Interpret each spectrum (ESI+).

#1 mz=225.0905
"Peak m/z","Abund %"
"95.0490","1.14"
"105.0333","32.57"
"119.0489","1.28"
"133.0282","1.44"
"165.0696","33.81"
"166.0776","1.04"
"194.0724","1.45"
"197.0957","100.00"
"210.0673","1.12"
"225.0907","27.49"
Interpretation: Composition C15H13O2+; not identified further. tR 273 s.
Peak formulas, by exact mass: 225.0907 C15H13O2+ (precursor) | 197.0957 C14H13O+ (CO lost) | 165.0696 C13H9+ (C2H4O2 lost) | 105.0333 C7H5O+

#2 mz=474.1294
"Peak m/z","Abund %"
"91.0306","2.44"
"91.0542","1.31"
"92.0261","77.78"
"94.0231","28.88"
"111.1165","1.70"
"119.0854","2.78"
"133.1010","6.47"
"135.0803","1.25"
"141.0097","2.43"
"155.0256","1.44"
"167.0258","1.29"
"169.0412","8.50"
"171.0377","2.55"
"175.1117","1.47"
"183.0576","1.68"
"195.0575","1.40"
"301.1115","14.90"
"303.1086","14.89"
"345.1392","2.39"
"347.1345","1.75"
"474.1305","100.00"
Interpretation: Not annotated. tR 282 s.

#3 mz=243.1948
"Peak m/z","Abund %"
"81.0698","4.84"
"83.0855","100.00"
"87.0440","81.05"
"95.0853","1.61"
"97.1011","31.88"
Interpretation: Composition C14H27O3+; not identified further. tR 291 s.
Peak formulas, by exact mass: 97.1011 C7H13+ | 87.0440 C4H7O2+ | 83.0855 C6H11+ | 81.0698 C6H9+

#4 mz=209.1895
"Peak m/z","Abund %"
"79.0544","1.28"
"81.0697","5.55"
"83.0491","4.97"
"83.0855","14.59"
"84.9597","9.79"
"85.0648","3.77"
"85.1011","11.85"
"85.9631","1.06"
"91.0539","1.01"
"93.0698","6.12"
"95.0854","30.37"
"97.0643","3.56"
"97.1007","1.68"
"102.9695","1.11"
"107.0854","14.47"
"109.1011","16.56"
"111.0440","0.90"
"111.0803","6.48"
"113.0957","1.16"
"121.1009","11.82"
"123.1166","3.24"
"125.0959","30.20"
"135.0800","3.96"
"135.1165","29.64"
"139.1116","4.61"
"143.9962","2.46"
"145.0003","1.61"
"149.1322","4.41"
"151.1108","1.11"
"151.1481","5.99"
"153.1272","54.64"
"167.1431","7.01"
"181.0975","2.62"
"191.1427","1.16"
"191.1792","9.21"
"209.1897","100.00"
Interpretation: Composition C14H25O+; not identified further. tR 261 s.
Candidates for C14H26O2 [M+H-H2O]+, with the chance of each: 0.30 2,4,7,9-Tetramethyl-5-decyne-4,7-diol, CC(C)CC(C)(O)C#CC(C)(O)CC(C)C | 0.70 none of these
Peak formulas, by exact mass: 209.1897 C14H25O+ (precursor) | 191.1792 C14H23+ (H2O lost) | 167.1431 C11H19O+ (C3H6 lost) | 153.1272 C10H17O+ (C4H8 lost) | 151.1481 C11H19+ (C3H6O lost) | 149.1322 C11H17+ (C3H8O lost) | 139.1116 C9H15O+ (C5H10 lost) | 135.1165 C10H15+ (C4H10O lost) | 125.0959 C8H13O+ (C6H12 lost) | 123.1166 C9H15+ (C5H10O lost) | 121.1009 C9H13+ (C5H12O lost) | 111.0803 C7H11O+ (C7H14 lost) | 109.1011 C8H13+ | 107.0854 C8H11+ | 97.0643 C6H9O+ | 95.0854 C7H11+ | 93.0698 C7H9+ | 85.1011 C6H13+ | 85.0648 C5H9O+ | 83.0855 C6H11+ | 83.0491 C5H7O+ | 81.0697 C6H9+

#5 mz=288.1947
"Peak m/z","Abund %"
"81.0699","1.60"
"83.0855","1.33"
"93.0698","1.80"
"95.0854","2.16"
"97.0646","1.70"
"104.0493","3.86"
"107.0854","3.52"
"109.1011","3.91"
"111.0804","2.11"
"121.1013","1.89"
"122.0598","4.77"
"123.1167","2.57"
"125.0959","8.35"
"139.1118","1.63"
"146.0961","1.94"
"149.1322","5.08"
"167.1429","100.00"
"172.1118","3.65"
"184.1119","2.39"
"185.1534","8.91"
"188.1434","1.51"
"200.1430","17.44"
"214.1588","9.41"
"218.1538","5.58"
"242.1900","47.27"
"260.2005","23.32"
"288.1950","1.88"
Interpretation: Composition C18H26NO2+; not identified further. tR 281 s.
Peak formulas, by exact mass: 288.1950 C18H26NO2+ (precursor) | 260.2005 C17H26NO+ (CO lost) | 242.1900 C17H24N+ (CH2O2 lost) | 218.1538 C14H20NO+ (C4H6O lost) | 214.1588 C15H20N+ (C3H6O2 lost) | 200.1430 C14H18N+ (C4H8O2 lost) | 185.1534 C11H21O2+ | 167.1429 C11H19O+ | 149.1322 C11H17+ | 125.0959 C8H13O+ | 122.0598 C7H8NO+

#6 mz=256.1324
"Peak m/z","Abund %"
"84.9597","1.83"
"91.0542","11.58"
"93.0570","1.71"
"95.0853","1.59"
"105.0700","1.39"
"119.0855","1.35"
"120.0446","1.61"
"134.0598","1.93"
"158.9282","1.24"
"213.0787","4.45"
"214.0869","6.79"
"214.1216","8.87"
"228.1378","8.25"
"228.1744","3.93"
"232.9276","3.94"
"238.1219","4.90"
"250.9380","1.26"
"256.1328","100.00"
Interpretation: Composition C16H18NO2+; not identified further. tR 290 s.
Candidates for C16H17NO2 [M+H]+, with the chance of each: 0.07 Cc1cc(O)c(C(C)C)cc1N=C1C=CC(=O)C=C1 | 0.04 1-[2-(4-propylphenoxy)-3-pyridinyl]ethanone, CCCc1ccc(Oc2ncccc2C(C)=O)cc1 | 0.89 none of these
Peak formulas, by exact mass: 256.1328 C16H18NO2+ (precursor) | 238.1219 C16H16NO+ (H2O lost) | 228.1378 C15H18NO+ (CO lost) | 214.1216 C14H16NO+ (C2H2O lost) | 214.0869 C13H12NO2+ (C3H6 lost) | 213.0787 C13H11NO2+• | 134.0598 C8H8NO+ | 120.0446 C7H6NO+ | 119.0855 C9H11+ | 105.0700 C8H9+ | 95.0853 C7H11+ | 91.0542 C7H7+

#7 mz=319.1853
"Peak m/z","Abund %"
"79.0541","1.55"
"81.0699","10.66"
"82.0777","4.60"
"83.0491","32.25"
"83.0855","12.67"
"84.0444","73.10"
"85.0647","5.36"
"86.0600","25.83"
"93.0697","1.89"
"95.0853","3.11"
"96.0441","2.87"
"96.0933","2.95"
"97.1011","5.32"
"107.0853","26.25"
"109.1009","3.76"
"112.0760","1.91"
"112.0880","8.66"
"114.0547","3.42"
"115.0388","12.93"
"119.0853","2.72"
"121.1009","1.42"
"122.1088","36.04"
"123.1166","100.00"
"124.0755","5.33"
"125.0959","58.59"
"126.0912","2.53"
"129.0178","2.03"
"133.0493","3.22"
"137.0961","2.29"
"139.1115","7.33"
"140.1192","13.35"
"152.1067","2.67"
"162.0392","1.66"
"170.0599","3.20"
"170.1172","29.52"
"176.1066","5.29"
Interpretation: C14H27N2O6+; most likely C14H23NO6 as [M+NH4]+. No structure assigned. Likely class: Fatty Acyls. This ion alone may not settle the call. tR 272 s.
Peak formulas, by exact mass: 176.1066 C11H14NO+ | 170.1172 C9H16NO2+ | 139.1115 C9H15O+ | 125.0959 C8H13O+ | 124.0755 C7H10NO+ | 123.1166 C9H15+ | 115.0388 C5H7O3+ | 107.0853 C8H11+ | 97.1011 C7H13+ | 86.0600 C4H8NO+ | 85.0647 C5H9O+ | 84.0444 C4H6NO+ | 83.0855 C6H11+ | 83.0491 C5H7O+ | 81.0699 C6H9+

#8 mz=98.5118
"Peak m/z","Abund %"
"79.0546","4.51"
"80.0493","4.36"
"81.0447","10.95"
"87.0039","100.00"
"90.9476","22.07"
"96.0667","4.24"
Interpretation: No confident match or formula. tR 254 s.

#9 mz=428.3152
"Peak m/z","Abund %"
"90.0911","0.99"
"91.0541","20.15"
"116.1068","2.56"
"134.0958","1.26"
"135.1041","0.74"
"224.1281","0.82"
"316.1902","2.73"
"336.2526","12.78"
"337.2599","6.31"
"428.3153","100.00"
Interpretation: Composition C27H42NO3+; not identified further. tR 279 s.
Peak formulas, by exact mass: 428.3153 C27H42NO3+ (precursor) | 337.2599 C20H35NO3+• | 336.2526 C20H34NO3+ (C7H8 lost) | 316.1902 C19H26NO3+ | 224.1281 C12H18NO3+ | 134.0958 C9H12N+ | 116.1068 C6H14NO+ | 91.0541 C7H7+ | 90.0911 C4H12NO+

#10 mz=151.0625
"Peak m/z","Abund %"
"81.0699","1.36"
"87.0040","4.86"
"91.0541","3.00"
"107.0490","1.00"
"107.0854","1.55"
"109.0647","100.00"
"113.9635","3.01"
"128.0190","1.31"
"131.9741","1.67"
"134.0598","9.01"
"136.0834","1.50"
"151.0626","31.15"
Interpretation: Unknown. tR 257 s.

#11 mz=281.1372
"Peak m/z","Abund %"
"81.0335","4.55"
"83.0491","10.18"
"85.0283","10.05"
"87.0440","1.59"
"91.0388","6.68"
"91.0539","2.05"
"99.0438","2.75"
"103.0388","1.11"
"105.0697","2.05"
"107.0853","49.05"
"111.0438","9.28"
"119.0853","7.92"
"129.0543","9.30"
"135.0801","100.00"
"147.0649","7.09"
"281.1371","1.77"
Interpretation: Composition C15H21O5+; not identified further. tR 269 s.
Candidates for C15H22O6 [M+H-H2O]+, with the chance of each: 0.09 Cc1ccc(C2OC(CO)C(O)C(C(O)CO)O2)cc1C | 0.05 Cc1ccc(C2OCC(O)C(C(O)C(O)CO)O2)c(C)c1 | 0.86 none of these
Peak formulas, by exact mass: 281.1371 C15H21O5+ (precursor) | 147.0649 C6H11O4+ | 135.0801 C9H11O+ | 129.0543 C6H9O3+ | 119.0853 C9H11+ | 111.0438 C6H7O2+ | 107.0853 C8H11+ | 91.0388 C3H7O3+ | 85.0283 C4H5O2+ | 83.0491 C5H7O+ | 81.0335 C5H5O+

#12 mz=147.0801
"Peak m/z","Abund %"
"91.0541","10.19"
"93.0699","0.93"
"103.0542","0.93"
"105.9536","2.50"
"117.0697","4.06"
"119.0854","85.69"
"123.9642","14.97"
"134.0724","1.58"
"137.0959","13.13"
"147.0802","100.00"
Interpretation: Composition C10H11O+; not identified further. tR 283 s.
Peak formulas, by exact mass: 147.0802 C10H11O+ (precursor) | 119.0854 C9H11+ (CO lost) | 117.0697 C9H9+ (CH2O lost) | 91.0541 C7H7+ (C3H4O lost)

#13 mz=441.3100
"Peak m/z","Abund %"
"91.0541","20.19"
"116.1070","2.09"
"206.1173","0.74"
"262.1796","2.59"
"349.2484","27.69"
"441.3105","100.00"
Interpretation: Composition C27H41N2O3+; not identified further. tR 263 s.
Peak formulas, by exact mass: 441.3105 C27H41N2O3+ (precursor) | 349.2484 C20H33N2O3+ (C7H8 lost) | 262.1796 C16H24NO2+ | 116.1070 C6H14NO+ | 91.0541 C7H7+

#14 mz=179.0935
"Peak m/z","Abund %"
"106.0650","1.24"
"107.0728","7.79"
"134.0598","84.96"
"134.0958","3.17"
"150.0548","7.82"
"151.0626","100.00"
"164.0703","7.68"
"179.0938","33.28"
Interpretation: Unknown. tR 256 s.

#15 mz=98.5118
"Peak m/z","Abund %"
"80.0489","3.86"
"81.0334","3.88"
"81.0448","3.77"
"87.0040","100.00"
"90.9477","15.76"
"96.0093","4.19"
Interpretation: No annotation. tR 265 s.

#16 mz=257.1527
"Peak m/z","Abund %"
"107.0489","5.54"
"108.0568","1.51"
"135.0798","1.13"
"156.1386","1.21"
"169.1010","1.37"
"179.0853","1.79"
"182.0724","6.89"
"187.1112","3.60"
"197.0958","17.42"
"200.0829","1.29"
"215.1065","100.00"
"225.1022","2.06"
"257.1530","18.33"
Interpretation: Composition C17H21O2+; not identified further. tR 293 s.
Peak formulas, by exact mass: 257.1530 C17H21O2+ (precursor) | 215.1065 C14H15O2+ (C3H6 lost) | 197.0958 C14H13O+ (C3H8O lost) | 107.0489 C7H7O+

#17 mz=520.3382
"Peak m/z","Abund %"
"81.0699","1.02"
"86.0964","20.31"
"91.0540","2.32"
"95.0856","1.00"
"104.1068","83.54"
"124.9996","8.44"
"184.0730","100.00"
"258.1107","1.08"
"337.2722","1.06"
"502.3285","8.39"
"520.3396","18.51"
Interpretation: Fragments are those of a lysophosphatidylcholine. Mass fits LPC 18:2, C26H50NO7P, as [M+H]+. tR 292 s.
Peak formulas, by exact mass: 520.3396 C26H51NO7P+ (precursor) | 502.3285 C26H49NO6P+ (H2O lost) | 184.0730 C5H15NO4P+ | 124.9996 C2H6O4P+ | 104.1068 C5H14NO+ | 86.0964 C5H12N+

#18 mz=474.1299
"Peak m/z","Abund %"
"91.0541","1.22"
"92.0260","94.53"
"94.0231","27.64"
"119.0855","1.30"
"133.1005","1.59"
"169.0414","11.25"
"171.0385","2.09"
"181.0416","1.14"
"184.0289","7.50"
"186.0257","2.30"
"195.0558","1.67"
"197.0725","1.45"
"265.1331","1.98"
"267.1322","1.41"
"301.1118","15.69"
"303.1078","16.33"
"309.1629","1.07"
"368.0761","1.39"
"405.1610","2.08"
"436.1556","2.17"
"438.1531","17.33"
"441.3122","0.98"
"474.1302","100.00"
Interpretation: No annotation. tR 289 s.

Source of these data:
Organism: Homo sapiens
MS platform: Q Exactive
Preparation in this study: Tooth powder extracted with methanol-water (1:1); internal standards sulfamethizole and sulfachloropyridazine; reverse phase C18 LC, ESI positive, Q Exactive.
Clinical group: no disease reported
Method: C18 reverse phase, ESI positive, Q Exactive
Extract: methanol-water (1:1)
Material: tooth powder
Project: phase2 1000 teeth
Tags: Teeth, Stains
Accession: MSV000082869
